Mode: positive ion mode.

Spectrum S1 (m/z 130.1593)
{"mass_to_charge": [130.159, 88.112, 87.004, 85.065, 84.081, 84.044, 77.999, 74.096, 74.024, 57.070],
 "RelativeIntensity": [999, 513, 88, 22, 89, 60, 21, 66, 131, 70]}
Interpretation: Peaks explained: 88.112 C5H14N+, 74.096 C4H12N+, 57.070 C4H9+. Ion formula C8H20N+; adduct and structure open. Class: Organonitrogen compounds. Observed at 3.8 min.

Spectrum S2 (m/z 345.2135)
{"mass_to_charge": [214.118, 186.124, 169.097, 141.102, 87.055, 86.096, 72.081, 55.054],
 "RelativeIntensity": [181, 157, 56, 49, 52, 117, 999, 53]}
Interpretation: Ion C15H29N4O5+, likely [M+H]+ of C15H28N4O5; structure open. Observed at 3.8 min.
Chance of each structure for C15H28N4O5 [M+H]+: 0.18 Val-Asn-Ile, CCC(C)C(NC(=O)C(CC(N)=O)NC(=O)C(N)C(C)C)C(=O)O; 0.14 Val-Asn-Leu, CC(C)CC(NC(=O)C(CC(N)=O)NC(=O)C(N)C(C)C)C(=O)O; 0.68 not listed

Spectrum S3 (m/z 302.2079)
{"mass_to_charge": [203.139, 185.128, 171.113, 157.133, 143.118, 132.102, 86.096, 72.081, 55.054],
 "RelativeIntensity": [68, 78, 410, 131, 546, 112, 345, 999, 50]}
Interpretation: Ion C14H28N3O4+, likely [M+H]+ of C14H27N3O4; structure open. Observed at 3.8 min.
Chance of each structure for C14H27N3O4 [M+H]+: 0.18 Ala-Val-Ile, CCC(C)C(NC(=O)C(NC(=O)C(C)N)C(C)C)C(=O)O; 0.12 Ala-Val-Leu, CC(C)CC(NC(=O)C(NC(=O)C(C)N)C(C)C)C(=O)O; 0.70 not listed

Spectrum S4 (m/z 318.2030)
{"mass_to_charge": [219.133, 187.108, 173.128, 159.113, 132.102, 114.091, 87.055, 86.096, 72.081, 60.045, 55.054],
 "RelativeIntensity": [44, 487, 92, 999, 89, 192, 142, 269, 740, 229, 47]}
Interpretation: Fragment formulas: 187.108 C8H15N2O3+, 159.113 C7H15N2O2+, 114.091 C6H12NO+, 86.096 C5H12N+, 72.081 C4H10N+, 60.045 C2H6NO+. Ion C14H28N3O5+, likely [M+H]+ of C14H27N3O5; structure open. Class: Carboxylic acids and derivatives. Observed at 3.8 min.
Chance of each structure for C14H27N3O5 [M+H]+: 0.15 Ser-Val-Leu, CC(C)CC(NC(=O)C(NC(=O)C(N)CO)C(C)C)C(=O)O; 0.12 Ser-Val-Ile, CCC(C)C(NC(=O)C(NC(=O)C(N)CO)C(C)C)C(=O)O; 0.73 not listed

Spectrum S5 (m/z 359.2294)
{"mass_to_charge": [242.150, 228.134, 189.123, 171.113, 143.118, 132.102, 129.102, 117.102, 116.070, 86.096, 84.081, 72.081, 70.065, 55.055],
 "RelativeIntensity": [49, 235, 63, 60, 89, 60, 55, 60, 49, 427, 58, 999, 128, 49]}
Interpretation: Fragments: 228.134 C10H18N3O3+, 189.123 C8H17N2O3+, 143.118 C7H15N2O+, 86.096 C5H12N+, 72.081 C4H10N+, 70.065 C4H8N+. Ion C16H31N4O5+, likely [M+H]+ of C16H30N4O5; structure open. Observed at 3.8 min.

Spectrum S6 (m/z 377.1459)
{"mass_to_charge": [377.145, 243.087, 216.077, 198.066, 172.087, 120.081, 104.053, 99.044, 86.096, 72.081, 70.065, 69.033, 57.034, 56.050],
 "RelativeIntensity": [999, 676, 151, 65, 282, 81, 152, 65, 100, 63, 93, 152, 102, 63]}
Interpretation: Fragments: 243.087 C12H11N4O2+, 216.077 C11H10N3O2+, 172.087 C10H10N3+, 69.033 C4H5O+. [M+H]+ of C17H20N4O6. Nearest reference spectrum Riboflavin, Cc1cc2nc3c(=O)[nH]c(=O)nc-3n(CC(O)C(O)C(O)CO)c2cc1C; the fit is partial, so an isomer is as likely. Compound class: Pteridines and derivatives. Observed at 3.9 min.

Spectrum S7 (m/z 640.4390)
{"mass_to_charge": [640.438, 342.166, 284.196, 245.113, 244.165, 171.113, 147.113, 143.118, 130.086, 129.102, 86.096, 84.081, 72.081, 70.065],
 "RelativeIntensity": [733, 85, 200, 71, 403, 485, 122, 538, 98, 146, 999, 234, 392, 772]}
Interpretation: Assigned ions: 86.096 C5H12N+, 70.065 C4H8N+. Ion C31H58N7O7+, likely [M+H]+ of C31H57N7O7; structure open. Observed at 3.9 min.

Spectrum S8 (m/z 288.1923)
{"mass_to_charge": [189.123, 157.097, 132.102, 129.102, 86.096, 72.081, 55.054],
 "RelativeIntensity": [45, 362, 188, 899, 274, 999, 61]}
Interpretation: Ion C13H26N3O4+, likely [M+H]+ of C13H25N3O4; structure open. Class: Carboxylic acids and derivatives. Observed at 3.9 min.
Chance of each structure for C13H25N3O4 [M+H]+: 0.32 Gly-Val-Leu, CC(C)CC(NC(=O)C(NC(=O)CN)C(C)C)C(=O)O; 0.07 Gly-Val-Ile, CCC(C)C(NC(=O)C(NC(=O)CN)C(C)C)C(=O)O; 0.61 not listed

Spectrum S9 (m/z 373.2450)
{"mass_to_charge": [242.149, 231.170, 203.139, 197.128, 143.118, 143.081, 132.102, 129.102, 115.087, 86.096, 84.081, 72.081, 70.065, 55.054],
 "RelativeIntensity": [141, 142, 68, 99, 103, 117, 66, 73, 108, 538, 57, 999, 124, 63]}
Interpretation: Ion C17H33N4O5+, likely [M+H]+ of C17H32N4O5; structure open. Observed at 3.9 min.

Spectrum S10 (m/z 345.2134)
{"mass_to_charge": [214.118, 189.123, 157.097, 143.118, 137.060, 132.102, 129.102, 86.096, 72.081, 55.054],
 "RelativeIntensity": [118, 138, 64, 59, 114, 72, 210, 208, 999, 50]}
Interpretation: Ion C15H29N4O5+, likely [M+H]+ of C15H28N4O5; structure open. Class: Polypeptides. Observed at 3.9 min.

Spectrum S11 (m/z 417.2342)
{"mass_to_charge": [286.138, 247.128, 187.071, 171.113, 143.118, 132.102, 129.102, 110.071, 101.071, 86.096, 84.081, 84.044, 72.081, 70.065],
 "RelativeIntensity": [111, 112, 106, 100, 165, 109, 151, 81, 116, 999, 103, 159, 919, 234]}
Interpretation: Main product ions: 143.118 C7H15N2O+, 86.096 C5H12N+, 72.081 C4H10N+, 70.065 C4H8N+. Ion C18H33N4O7+, likely [M+H]+ of C18H32N4O7; structure open. Class: Polypeptides. Observed at 3.9 min.

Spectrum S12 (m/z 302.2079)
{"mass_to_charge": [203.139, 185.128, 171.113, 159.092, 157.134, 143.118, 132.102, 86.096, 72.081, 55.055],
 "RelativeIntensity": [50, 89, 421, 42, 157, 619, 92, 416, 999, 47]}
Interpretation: Ion C14H28N3O4+, likely [M+H]+ of C14H27N3O4; structure open. Observed at 3.9 min.
Chance of each structure for C14H27N3O4 [M+H]+: 0.18 Ala-Val-Ile, CCC(C)C(NC(=O)C(NC(=O)C(C)N)C(C)C)C(=O)O; 0.12 Ala-Val-Leu, CC(C)CC(NC(=O)C(NC(=O)C(C)N)C(C)C)C(=O)O; 0.70 not listed

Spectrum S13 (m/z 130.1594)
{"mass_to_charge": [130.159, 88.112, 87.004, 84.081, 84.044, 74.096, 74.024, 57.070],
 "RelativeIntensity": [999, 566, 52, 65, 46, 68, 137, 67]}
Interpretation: Ion formula C8H20N+; adduct and structure open. Class: Organonitrogen compounds. Observed at 3.9 min.

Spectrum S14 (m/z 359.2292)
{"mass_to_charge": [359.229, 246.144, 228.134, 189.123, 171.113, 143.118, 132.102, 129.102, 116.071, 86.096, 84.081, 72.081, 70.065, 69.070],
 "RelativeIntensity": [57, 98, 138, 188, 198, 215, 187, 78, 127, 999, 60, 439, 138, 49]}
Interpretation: Ion C16H31N4O5+, likely [M+H]+ of C16H30N4O5; structure open. Observed at 3.9 min.

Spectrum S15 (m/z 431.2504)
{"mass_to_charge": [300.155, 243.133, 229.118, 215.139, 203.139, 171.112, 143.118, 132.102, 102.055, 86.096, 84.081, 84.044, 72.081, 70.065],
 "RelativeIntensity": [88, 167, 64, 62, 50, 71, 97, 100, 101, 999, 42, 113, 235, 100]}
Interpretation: Ion C19H35N4O7+, likely [M+H]+ of C19H34N4O7; structure open. Observed at 3.9 min.

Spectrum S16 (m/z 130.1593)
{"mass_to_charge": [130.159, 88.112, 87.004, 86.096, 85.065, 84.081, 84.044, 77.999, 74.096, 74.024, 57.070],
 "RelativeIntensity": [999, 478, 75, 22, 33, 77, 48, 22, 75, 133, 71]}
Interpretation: Ion formula C8H20N+; adduct and structure open. Class: Organonitrogen compounds. Observed at 4.0 min.

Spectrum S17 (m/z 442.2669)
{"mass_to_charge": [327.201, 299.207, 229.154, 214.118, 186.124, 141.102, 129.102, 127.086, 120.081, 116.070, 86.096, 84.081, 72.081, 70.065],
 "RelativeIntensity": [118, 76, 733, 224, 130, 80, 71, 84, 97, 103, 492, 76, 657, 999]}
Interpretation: Peaks explained: 229.154 C11H21N2O3+, 214.118 C9H16N3O3+, 186.124 C8H16N3O2+, 86.096 C5H12N+, 72.081 C4H10N+, 70.065 C4H8N+. Ion C20H36N5O6+, likely [M+H]+ of C20H35N5O6; structure open. Observed at 4.0 min.
Chance of each structure for C20H35N5O6 [M+H]+: 0.10 CCC(C)C(NC(=O)C1CCCN1C(=O)C(NC(=O)C(N)CC(N)=O)C(C)C)C(=O)O (in silico); 0.05 CC(C)CC(NC(=O)C1CCCN1C(=O)C(NC(=O)C(N)CC(N)=O)C(C)C)C(=O)O (in silico); 0.85 not listed

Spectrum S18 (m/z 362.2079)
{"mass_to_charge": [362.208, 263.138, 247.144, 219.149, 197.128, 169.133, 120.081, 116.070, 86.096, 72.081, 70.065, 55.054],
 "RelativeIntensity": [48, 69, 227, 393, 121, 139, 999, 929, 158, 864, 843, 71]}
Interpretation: Peaks explained: 120.081 C8H10N+, 116.070 C5H10NO2+. Ion C19H28N3O4+, likely [M+H]+ of C19H27N3O4; structure open. Observed at 4.0 min.
Chance of each structure for C19H27N3O4 [M+H]+: 0.17 NCCCCC(=O)NC(Cc1ccccc1)C(=O)N1CCCC1C(=O)O (in silico); 0.04 Val-Phe-Pro, CC(C)C(N)C(=O)NC(Cc1ccccc1)C(=O)N1CCCC1C(=O)O; 0.79 not listed

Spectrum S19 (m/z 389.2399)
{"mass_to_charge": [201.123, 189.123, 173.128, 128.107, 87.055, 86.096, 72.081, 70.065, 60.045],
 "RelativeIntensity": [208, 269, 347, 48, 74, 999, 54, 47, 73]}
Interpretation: Assigned ions: 201.123 C9H17N2O3+, 189.123 C8H17N2O3+, 173.128 C8H17N2O2+, 87.055 C3H7N2O+, 86.096 C5H12N+, 60.045 C2H6NO+. Ion C17H33N4O6+, likely [M+H]+ of C17H32N4O6; structure open. Class: Polypeptides. Observed at 4.0 min.
Chance of each structure for C17H32N4O6 [M+H]+: 0.12 CC(C)CC(NC(=O)C(N)CO)C(=O)NC(CC(C)C)C(=O)NCC(=O)O (in silico); 0.03 CCC(C)C(NC(=O)C(N)CO)C(=O)NC(CC(C)C)C(=O)NCC(=O)O (in silico); 0.85 not listed

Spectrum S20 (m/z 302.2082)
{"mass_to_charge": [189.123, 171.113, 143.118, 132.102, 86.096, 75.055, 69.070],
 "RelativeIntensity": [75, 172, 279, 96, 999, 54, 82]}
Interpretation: Ion C14H28N3O4+, likely [M+H]+ of C14H27N3O4; structure open. Observed at 4.0 min.
Chance of each structure for C14H27N3O4 [M+H]+: 0.17 Gly-Ile-Ile, CCC(C)C(NC(=O)C(NC(=O)CN)C(C)CC)C(=O)O; 0.05 Gly-Leu-Ile, CCC(C)C(NC(=O)C(CC(C)C)NC(=O)CN)C(=O)O; 0.04 Gly-Ile-Leu, CCC(C)C(NC(=O)CN)C(=O)NC(CC(C)C)C(=O)O; 0.74 not listed

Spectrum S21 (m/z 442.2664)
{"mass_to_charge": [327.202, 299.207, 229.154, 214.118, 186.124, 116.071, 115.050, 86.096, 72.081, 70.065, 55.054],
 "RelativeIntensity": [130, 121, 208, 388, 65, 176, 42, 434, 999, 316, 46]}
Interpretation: Ion C20H36N5O6+, likely [M+H]+ of C20H35N5O6; structure open. Observed at 4.1 min.

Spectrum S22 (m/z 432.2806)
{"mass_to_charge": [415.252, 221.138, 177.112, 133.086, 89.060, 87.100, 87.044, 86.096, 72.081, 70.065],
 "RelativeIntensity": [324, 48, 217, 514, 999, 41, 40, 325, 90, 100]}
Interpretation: Ion formula C18H42NO10+; adduct and structure open. Class: Organooxygen compounds. Observed at 4.1 min.

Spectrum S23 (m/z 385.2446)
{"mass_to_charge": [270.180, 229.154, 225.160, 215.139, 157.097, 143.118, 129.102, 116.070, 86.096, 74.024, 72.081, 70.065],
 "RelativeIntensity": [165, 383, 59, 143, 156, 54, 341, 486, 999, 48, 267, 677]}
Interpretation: Ion C18H33N4O5+, likely [M+H]+ of C18H32N4O5; structure open. Observed at 4.1 min.

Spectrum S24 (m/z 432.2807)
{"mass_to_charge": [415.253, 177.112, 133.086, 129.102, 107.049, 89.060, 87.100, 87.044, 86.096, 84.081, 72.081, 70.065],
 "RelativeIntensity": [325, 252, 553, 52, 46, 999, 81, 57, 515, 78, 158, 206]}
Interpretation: Main product ions: 415.253 C18H39O10+, 177.112 C8H17O4+, 133.086 C6H13O3+, 107.049 C7H7O+, 89.060 C4H9O2+, 87.044 C4H7O2+. Ion formula C18H42NO10+; adduct and structure open. Class: Organooxygen compounds. Observed at 4.1 min.

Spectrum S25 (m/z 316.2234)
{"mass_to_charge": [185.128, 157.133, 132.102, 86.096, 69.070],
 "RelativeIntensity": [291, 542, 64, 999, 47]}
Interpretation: Main product ions: 185.128 C9H17N2O2+, 157.133 C8H17N2O+, 132.102 C6H14NO2+, 86.096 C5H12N+, 69.070 C5H9+. Ion C15H30N3O4+, likely [M+H]+ of C15H29N3O4; structure open. Observed at 4.1 min.
Chance of each structure for C15H29N3O4 [M+H]+: 0.08 Ala-Ile-Ile, CCC(C)C(NC(=O)C(NC(=O)C(C)N)C(C)CC)C(=O)O; 0.06 Ala-Ile-Leu, CCC(C)C(NC(=O)C(C)N)C(=O)NC(CC(C)C)C(=O)O; 0.05 Ala-Leu-Ile, CCC(C)C(NC(=O)C(CC(C)C)NC(=O)C(C)N)C(=O)O; 0.03 Ala-Leu-Leu, CC(C)CC(NC(=O)C(CC(C)C)NC(=O)C(C)N)C(=O)O; 0.78 not listed

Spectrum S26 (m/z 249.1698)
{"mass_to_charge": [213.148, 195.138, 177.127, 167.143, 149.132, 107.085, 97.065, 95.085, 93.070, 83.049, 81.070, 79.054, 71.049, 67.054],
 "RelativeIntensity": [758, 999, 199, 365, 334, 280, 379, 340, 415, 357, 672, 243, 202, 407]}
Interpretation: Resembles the [M+H]+ spectrum of 12-Hydroxy lauric acid (O=C(O)CCCCCCCCCCCO, m/z 217.1798); the precursor differs by +O2. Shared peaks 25, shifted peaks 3. Ion C12H25O5+, neutral C12H24O5. Treat the relationship as a lead only. Observed at 4.2 min.

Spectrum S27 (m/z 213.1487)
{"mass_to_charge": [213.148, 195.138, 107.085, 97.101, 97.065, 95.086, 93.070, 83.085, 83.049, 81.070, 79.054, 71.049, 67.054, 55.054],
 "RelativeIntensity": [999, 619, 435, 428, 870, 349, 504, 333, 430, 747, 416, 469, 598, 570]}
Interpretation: Ion formula C12H21O3+; adduct and structure open. May be an in-source fragment. Observed at 4.2 min.

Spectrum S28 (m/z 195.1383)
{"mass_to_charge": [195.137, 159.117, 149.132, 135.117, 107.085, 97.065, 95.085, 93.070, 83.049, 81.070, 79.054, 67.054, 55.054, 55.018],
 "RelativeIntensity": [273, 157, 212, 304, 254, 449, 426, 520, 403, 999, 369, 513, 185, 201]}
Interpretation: Ion formula C12H19O2+; adduct and structure open. Observed at 4.2 min.

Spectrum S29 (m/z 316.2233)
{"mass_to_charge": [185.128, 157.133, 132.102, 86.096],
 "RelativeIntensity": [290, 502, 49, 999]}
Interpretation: Ion C15H30N3O4+, likely [M+H]+ of C15H29N3O4; structure open. Observed at 4.2 min.
Chance of each structure for C15H29N3O4 [M+H]+: 0.08 Ala-Ile-Ile, CCC(C)C(NC(=O)C(NC(=O)C(C)N)C(C)CC)C(=O)O; 0.06 Ala-Ile-Leu, CCC(C)C(NC(=O)C(C)N)C(=O)NC(CC(C)C)C(=O)O; 0.05 Ala-Leu-Ile, CCC(C)C(NC(=O)C(CC(C)C)NC(=O)C(C)N)C(=O)O; 0.03 Ala-Leu-Leu, CC(C)CC(NC(=O)C(CC(C)C)NC(=O)C(C)N)C(=O)O; 0.78 not listed

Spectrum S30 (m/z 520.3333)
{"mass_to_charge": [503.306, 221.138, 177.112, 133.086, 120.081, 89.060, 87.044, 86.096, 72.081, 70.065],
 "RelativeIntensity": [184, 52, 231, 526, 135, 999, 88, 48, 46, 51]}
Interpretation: Ion formula C22H50NO12+; adduct and structure open. Class: Organooxygen compounds. Observed at 4.2 min.

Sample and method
Sample origin: Mus musculus
Instrument: Q Exactive
Title: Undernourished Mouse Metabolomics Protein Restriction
